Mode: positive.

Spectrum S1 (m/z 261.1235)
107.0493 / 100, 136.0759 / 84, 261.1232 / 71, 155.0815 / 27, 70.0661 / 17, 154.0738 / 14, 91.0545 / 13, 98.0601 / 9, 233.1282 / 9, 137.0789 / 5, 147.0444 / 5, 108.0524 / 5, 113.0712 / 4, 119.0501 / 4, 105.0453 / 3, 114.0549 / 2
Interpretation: Fragment formulas: 155.0815 C7H11N2O2+, 136.0759 C8H10NO+, 107.0493 C7H7O+, 98.0601 C5H8NO+, 91.0545 C7H7+, 70.0661 C4H8N+. Level 2: cyclo(tyrosyl-prolyl) | C14H16N2O3 | [M+H]+ | O=C1C(Cc2ccc(O)cc2)N=C(O)C2CCCN12. (Organic acids and derivatives / Carboxylic acids and derivatives). RT = 2.8 min

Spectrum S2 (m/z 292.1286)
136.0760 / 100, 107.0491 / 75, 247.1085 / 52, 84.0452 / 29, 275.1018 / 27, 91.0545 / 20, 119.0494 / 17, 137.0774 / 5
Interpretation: Fragment formulas: 247.1085 C13H15N2O3+, 136.0760 C8H10NO+, 107.0491 C7H7O+, 84.0452 C4H6NO+. Composition C14H18N3O4+; not identified further. Class: Carboxylic acids and derivatives. (p = 1.00). RT = 0.9 min.
Chance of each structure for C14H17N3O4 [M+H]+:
- NC(=O)CCC1NC(=O)C(Cc2ccc(O)cc2)NC1=O (in silico), p=0.12
- other, p=0.88

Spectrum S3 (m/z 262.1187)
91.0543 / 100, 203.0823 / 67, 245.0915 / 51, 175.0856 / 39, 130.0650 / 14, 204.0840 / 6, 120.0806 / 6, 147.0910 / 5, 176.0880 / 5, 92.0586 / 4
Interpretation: Fragment formulas: 203.0823 C11H11N2O2+, 91.0543 C7H7+. Likely formula C13H15N3O3 ([M+H]+, ion C13H16N3O3+). (p = 0.84). RT = 2.4 min.
Chance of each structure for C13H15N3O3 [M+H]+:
- 2-[(2S,5S)-5-benzyl-3,6-dioxopiperazin-2-yl]acetamide, NC(=O)CC1NC(=O)C(Cc2ccccc2)NC1=O (in silico), p=0.21
- other, p=0.79

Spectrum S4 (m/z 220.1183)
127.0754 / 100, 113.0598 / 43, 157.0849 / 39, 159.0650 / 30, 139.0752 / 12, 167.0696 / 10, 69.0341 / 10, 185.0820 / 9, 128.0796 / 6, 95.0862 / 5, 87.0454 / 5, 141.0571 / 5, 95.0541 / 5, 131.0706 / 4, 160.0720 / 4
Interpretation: Assigned ions: 167.0696 C9H11O3+, 159.0650 C7H11O4+, 139.0752 C8H11O2+, 127.0754 C7H11O2+, 113.0598 C6H9O2+, 69.0341 C4H5O+. Composition C9H18NO5+; not identified further. (p = 0.91). RT = 2.5 min

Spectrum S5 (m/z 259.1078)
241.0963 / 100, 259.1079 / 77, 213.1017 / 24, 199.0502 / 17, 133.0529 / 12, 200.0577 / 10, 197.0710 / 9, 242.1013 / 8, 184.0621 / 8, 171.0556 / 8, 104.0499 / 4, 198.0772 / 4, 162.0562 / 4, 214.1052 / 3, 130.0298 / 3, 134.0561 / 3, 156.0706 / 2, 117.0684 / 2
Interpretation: Assigned ions: 241.0963 C14H13N2O2+, 213.1017 C13H13N2O+, 199.0502 C11H7N2O2+, 197.0710 C12H9N2O+. Likely formula C14H14N2O3 ([M+H]+, ion C14H15N2O3+). (p = 0.97). RT = 3.9 min.
Chance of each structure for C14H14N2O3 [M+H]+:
- CC(C)C1(O)NC(=O)c2c1[nH]c1ccccc1c2=O (in silico), p=0.10
- CC(C)C(O)c1nc2c(O)nc3ccccc3c2o1 (in silico), p=0.03
- other, p=0.87

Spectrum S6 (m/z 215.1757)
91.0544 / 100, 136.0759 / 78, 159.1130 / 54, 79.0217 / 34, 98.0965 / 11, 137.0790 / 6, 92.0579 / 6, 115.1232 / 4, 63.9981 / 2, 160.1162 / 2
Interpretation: Main product ions: 159.1130 C7H15N2O2+, 98.0965 C6H12N+, 91.0544 C7H7+. Likely formula C11H22N2O2 ([M+H]+, ion C11H23N2O2+). (p = 0.97). RT = 3.4 min

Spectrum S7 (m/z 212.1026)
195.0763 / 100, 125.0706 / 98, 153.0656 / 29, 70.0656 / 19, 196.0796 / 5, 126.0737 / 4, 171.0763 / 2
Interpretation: Peaks explained: 195.0763 C9H11N2O3+, 153.0656 C7H9N2O2+, 125.0706 C6H9N2O+, 70.0656 C4H8N+. Likely formula C9H13N3O3 ([M+H]+, ion C9H14N3O3+). Class: Carboxylic acids and derivatives. (p = 0.98). RT = 0.7 min.
Chance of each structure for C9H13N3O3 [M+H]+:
- NC(=O)CC1NC(=O)C2CCCN2C1=O (in silico), p=0.12
- other, p=0.88

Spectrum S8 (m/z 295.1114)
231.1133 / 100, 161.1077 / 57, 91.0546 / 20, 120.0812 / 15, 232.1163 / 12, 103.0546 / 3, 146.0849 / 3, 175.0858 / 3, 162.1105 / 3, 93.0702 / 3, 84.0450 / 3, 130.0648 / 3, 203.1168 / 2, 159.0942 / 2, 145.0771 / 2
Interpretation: Peaks explained: 231.1133 C13H15N2O2+, 161.1077 C10H13N2+, 91.0546 C7H7+. Likely formula C14H18N2O3S ([M+H]+, ion C14H19N2O3S+). (p = 0.97). RT = 3.2 min

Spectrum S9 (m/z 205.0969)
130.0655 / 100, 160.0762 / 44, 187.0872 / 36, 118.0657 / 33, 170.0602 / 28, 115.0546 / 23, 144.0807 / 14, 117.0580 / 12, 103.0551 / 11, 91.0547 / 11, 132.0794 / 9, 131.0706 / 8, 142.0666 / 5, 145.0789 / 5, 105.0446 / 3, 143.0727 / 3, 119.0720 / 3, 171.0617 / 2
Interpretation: Assigned ions: 187.0872 C11H11N2O+, 160.0762 C10H10NO+, 130.0655 C9H8N+. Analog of Indolelactic acid (O=C(O)C(O)Cc1c[nH]c2ccccc12); mass difference -0.9840, +HN -O. That gives C11H12N2O2 ([M+H]+). Most simply O replaced by NH (such as acid to amide), position undetermined. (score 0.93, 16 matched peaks). RT = 3.8 min

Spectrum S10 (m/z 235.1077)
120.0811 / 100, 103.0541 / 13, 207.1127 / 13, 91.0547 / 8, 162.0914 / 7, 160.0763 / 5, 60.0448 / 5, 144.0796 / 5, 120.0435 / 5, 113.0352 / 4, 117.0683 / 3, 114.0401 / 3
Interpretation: Assigned ions: 120.0811 C8H10N+, 103.0541 C8H7+. Likely formula C12H14N2O3 ([M+H]+, ion C12H15N2O3+). Class: Carboxylic acids and derivatives. (p = 0.97). RT = 2.4 min.
Chance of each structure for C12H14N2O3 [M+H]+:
- CYCLO(-PHE-SER), O=C1NC(Cc2ccccc2)C(=O)NC1CO, p=0.43
- 6-benzyl-3-hydroxy-3-methylpiperazine-2,5-dione, CC1(O)NC(=O)C(Cc2ccccc2)NC1=O, p=0.06
- NC(CO)C1=NC(Cc2ccccc2)C(=O)O1 (in silico), p=0.03
- other, p=0.48

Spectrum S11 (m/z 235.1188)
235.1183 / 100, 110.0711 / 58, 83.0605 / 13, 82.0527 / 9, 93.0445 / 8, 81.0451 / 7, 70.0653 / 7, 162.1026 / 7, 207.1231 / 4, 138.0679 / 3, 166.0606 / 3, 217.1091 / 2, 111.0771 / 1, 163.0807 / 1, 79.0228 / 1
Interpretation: Marker ions: 110.0711 histidine immonium. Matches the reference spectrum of Cyclo(his-pro). Formula C11H14N4O2, ion [M+H]+, structure O=C1NC(Cc2cnc[nH]2)C(=O)N2CCCC12. (Carboxylic acids and derivatives). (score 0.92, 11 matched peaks). RT = 0.7 min

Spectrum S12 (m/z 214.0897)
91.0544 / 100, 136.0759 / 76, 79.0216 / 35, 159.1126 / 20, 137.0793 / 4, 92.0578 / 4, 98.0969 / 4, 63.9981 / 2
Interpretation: Fragments: 136.0759 C8H10NO+, 91.0544 C7H7+. Best ion formula, uncertain: C10H16NO2S+. Class: Benzene and substituted derivatives. (p = 0.60). RT = 3.4 min

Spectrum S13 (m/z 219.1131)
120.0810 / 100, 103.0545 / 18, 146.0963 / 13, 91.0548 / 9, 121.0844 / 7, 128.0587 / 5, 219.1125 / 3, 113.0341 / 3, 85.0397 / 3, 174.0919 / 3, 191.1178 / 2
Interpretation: Likely formula C12H14N2O2 ([M+H]+, ion C12H15N2O2+). Class: Carboxylic acids and derivatives. (p = 1.00). RT = 3.8 min.
Chance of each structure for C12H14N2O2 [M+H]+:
- Cyclo(L-Phe-Ala), CC1NC(=O)C(Cc2ccccc2)NC1=O, p=0.45
- other, p=0.55

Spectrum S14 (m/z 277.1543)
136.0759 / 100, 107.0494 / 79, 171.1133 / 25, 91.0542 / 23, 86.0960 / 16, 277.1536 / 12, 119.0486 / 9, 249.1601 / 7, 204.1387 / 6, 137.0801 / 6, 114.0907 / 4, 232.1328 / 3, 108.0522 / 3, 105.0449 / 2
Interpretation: Marker ions: 136.0759 tyrosine immonium, 107.0494 hydroxybenzyl, 91.0542 benzyl/tropylium. Putatively Cyclo(Tyr-Leu) (C15H20N2O3, [M+H]+): CC(C)CC1NC(=O)C(Cc2ccc(O)cc2)NC1=O Isomers are not excluded. (Organic acids and derivatives > Carboxylic acids and derivatives). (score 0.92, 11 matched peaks). RT = 3.8 min

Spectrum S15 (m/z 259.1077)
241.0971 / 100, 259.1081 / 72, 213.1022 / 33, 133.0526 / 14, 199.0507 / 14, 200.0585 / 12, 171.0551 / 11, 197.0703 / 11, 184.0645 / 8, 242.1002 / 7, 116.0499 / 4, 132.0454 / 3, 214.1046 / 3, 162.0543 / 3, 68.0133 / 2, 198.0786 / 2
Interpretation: Peaks explained: 241.0971 C14H13N2O2+, 213.1022 C13H13N2O+, 199.0507 C11H7N2O2+, 171.0551 C10H7N2O+. Likely formula C14H14N2O3 ([M+H]+, ion C14H15N2O3+). (p = 0.98). RT = 4.3 min.
Chance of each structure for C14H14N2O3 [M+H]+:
- CC(C)C1(O)NC(=O)c2c1[nH]c1ccccc1c2=O (in silico), p=0.10
- CC(C)C(O)c1nc2c(O)nc3ccccc3c2o1 (in silico), p=0.03
- other, p=0.87

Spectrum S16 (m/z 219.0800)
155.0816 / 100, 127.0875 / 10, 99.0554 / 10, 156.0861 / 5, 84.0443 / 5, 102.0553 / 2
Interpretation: Fragment formulas: 155.0816 C7H11N2O2+, 127.0875 C6H11N2O+, 99.0554 C4H7N2O+, 84.0443 C4H6NO+. Likely formula C8H14N2O3S ([M+H]+, ion C8H15N2O3S+). Class: Carboxylic acids and derivatives. (p = 0.98). RT = 0.6 min.
Chance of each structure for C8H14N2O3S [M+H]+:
- CC1NC(=O)C(CC[S+](C)[O-])NC1=O (in silico), p=0.10
- other, p=0.90

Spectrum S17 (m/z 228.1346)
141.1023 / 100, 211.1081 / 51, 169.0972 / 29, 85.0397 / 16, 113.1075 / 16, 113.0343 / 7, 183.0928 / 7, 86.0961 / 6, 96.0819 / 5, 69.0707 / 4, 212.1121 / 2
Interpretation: Peaks explained: 211.1081 C10H15N2O3+, 169.0972 C8H13N2O2+, 141.1023 C7H13N2O+, 113.1075 C6H13N2+, 113.0343 C4H5N2O2+, 85.0397 C3H5N2O+. Likely formula C10H17N3O3 ([M+H]+, ion C10H18N3O3+). Class: Carboxylic acids and derivatives. (p = 0.90). RT = 1.5 min.
Chance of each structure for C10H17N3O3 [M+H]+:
- Cordycedipeptide A, CCC(C)C1NC(=O)C(CC(N)=O)NC1=O, p=0.39
- CC(C)CC1NC(=O)C(CC(N)=O)NC1=O, p=0.20
- other, p=0.41

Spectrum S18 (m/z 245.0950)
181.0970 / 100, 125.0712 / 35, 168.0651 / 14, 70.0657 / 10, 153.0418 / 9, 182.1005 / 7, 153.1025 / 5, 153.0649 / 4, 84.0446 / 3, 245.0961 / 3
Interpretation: Fragments: 181.0970 C9H13N2O2+, 168.0651 C8H10NO3+, 153.1025 C8H13N2O+, 125.0712 C6H9N2O+, 70.0657 C4H8N+. Likely formula C10H16N2O3S ([M+H]+, ion C10H17N2O3S+). (p = 0.99). RT = 0.9 min.
Chance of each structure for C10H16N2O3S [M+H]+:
- Cyclo(L-Pro-OMet), C[S+]([O-])CCC1NC(=O)C2CCCN2C1=O, p=0.21
- other, p=0.79

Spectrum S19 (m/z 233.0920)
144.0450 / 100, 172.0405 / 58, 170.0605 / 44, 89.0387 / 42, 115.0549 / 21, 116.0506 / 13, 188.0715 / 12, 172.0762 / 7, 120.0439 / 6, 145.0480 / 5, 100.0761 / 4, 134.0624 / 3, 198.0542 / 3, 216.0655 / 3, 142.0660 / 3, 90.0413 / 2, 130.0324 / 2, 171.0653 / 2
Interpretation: Assigned ions: 188.0715 C11H10NO2+, 172.0762 C11H10NO+, 170.0605 C11H8NO+, 144.0450 C9H6NO+, 115.0549 C9H7+, 89.0387 C7H5+. Composition C12H13N2O3+; not identified further. (p = 0.99). RT = 4.2 min

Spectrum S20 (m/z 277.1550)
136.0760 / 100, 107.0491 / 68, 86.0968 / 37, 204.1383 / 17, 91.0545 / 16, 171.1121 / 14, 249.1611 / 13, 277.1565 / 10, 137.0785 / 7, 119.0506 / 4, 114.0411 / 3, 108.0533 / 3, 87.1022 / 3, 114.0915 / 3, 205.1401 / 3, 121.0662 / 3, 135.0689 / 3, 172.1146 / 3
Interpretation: Diagnostic: 136.0760 tyrosine immonium, 107.0491 hydroxybenzyl, 91.0545 benzyl/tropylium. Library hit: Cyclo(Tyr-Leu); C15H20N2O3; [M+H]+; CC(C)CC1NC(=O)C(Cc2ccc(O)cc2)NC1=O. No standard was run, so an isomer is possible. Belongs to Carboxylic acids and derivatives. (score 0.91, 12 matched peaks). RT = 4.2 min

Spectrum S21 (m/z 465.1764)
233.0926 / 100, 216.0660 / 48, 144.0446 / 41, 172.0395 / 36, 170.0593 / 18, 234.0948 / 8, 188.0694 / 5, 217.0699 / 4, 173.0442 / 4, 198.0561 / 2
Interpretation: Main product ions: 233.0926 C12H13N2O3+, 216.0660 C12H10NO3+, 144.0446 C9H6NO+. Composition C24H25N4O6+; not identified further. (p = 0.94). RT = 4.2 min

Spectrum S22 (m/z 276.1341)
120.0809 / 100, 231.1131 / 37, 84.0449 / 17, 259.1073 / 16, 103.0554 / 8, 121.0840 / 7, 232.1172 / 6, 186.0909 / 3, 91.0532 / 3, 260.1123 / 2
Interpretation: Fragments: 259.1073 C14H15N2O3+, 231.1131 C13H15N2O2+, 120.0809 C8H10N+, 84.0449 C4H6NO+. Composition C14H18N3O3+; not identified further. Class: Carboxylic acids and derivatives. (p = 1.00). RT = 2.5 min.
Chance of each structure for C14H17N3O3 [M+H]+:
- Cyclo(S-Phe-S-Gln), NC(=O)CCC1NC(=O)C(Cc2ccccc2)NC1=O, p=0.30
- other, p=0.70

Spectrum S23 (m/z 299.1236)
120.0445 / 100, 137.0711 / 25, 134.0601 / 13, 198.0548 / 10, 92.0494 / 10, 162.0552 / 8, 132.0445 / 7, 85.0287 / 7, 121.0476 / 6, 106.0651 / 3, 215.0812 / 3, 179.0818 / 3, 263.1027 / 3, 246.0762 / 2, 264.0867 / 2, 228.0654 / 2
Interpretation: Fragment formulas: 137.0711 C7H9N2O+, 120.0445 C7H6NO+. Likely formula C13H18N2O6 ([M+H]+, ion C13H19N2O6+). Class: Benzene and substituted derivatives. (p = 0.99). RT = 1.4 min.
Chance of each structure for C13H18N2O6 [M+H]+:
- NC(=O)c1ccccc1NC1OC(CO)C(O)C(O)C1O (in silico), p=0.19
- other, p=0.81

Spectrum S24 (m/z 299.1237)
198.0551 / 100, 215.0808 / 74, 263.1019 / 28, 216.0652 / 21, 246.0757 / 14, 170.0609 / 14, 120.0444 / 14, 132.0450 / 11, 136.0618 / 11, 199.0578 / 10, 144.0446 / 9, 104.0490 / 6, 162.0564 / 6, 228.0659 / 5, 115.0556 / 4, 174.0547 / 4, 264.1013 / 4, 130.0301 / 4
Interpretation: Assigned ions: 263.1019 C13H15N2O4+, 216.0652 C12H10NO3+, 215.0808 C12H11N2O2+, 198.0551 C12H8NO2+. Likely formula C13H18N2O6 ([M+H]+, ion C13H19N2O6+). (p = 0.98). RT = 2.2 min.
Chance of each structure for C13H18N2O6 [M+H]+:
- NC(=O)c1ccccc1NCC(=O)C(O)C(O)C(O)CO (in silico), p=0.17
- other, p=0.83

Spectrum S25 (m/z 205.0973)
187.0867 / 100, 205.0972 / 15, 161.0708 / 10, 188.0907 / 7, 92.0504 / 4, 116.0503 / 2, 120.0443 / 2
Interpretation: Peaks explained: 187.0867 C11H11N2O+, 161.0708 C9H9N2O+. Likely formula C11H12N2O2 ([M+H]+, ion C11H13N2O2+). (p = 0.91). RT = 3.4 min.
Chance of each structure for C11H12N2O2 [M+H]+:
- Pegamine, O=c1nc(CCCO)[nH]c2ccccc12, p=0.11
- other, p=0.89

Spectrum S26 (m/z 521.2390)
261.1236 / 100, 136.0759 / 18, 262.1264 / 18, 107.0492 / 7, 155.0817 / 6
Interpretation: Peaks explained: 261.1236 C14H17N2O3+, 136.0759 C8H10NO+. Composition C28H33N4O6+; not identified further. Class: Carboxylic acids and derivatives. (p = 1.00). RT = 2.8 min

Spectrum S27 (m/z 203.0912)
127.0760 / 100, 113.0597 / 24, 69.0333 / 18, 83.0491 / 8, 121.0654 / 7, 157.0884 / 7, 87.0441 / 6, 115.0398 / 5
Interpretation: Fragments: 127.0760 C7H11O2+, 113.0597 C6H9O2+, 69.0333 C4H5O+. Best ion formula, uncertain: C9H15O5+. (p = 0.76). RT = 2.5 min

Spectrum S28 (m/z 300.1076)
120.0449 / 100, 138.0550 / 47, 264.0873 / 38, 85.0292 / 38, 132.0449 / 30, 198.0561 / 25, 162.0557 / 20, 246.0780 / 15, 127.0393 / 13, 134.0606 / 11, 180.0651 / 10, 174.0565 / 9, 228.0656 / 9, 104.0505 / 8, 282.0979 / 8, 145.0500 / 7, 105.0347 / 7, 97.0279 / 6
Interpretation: Peaks explained: 264.0873 C13H14NO5+, 198.0561 C12H8NO2+, 138.0550 C7H8NO2+, 132.0449 C8H6NO+, 120.0449 C7H6NO+, 85.0292 C4H5O2+. Likely formula C13H17NO7 ([M+H]+, ion C13H18NO7+). (p = 0.98). RT = 3.5 min.
Chance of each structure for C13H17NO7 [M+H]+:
- O=C(O)c1ccccc1NC1OC(CO)C(O)C(O)C1O, p=0.36
- anthraniloyl-O-glucose, Nc1ccccc1C(=O)OC1OC(CO)C(O)C(O)C1O, p=0.05
- other, p=0.59

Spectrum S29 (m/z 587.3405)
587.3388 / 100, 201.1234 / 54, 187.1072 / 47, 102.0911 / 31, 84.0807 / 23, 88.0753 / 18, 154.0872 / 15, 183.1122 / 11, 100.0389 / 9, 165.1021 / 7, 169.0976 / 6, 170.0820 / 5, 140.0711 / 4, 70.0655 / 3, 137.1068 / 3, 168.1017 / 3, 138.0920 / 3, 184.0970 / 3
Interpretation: Main product ions: 201.1234 C9H17N2O3+, 187.1072 C8H15N2O3+. [M+H]+ of desmethylenylnocardamine (C26H46N6O9); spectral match. O=C1CCC(=O)N(O)CCCCCNC(=O)CCC(=O)N(O)CCCCNC(=O)CCC(=O)N(O)CCCCCN1. Class: Phenylpropanoids and polyketides / Macrolactams. RT = 4.4 min

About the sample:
Species: Streptomyces sp. BRA-346
Instrument: ESI-qQTOF Impact II
Method: positive mode UPLC-MS/MS
Extract: ethyl acetate crude extract
Medium: TSBY
Study: Streptomyces sp. BRA-346 CultureMediaVariation
Tags: Marine Bacteria, Epoxyketone peptides, Proteasome inhibitors, Lipopeptides, Metabolomics, NP3_MS_Workflow
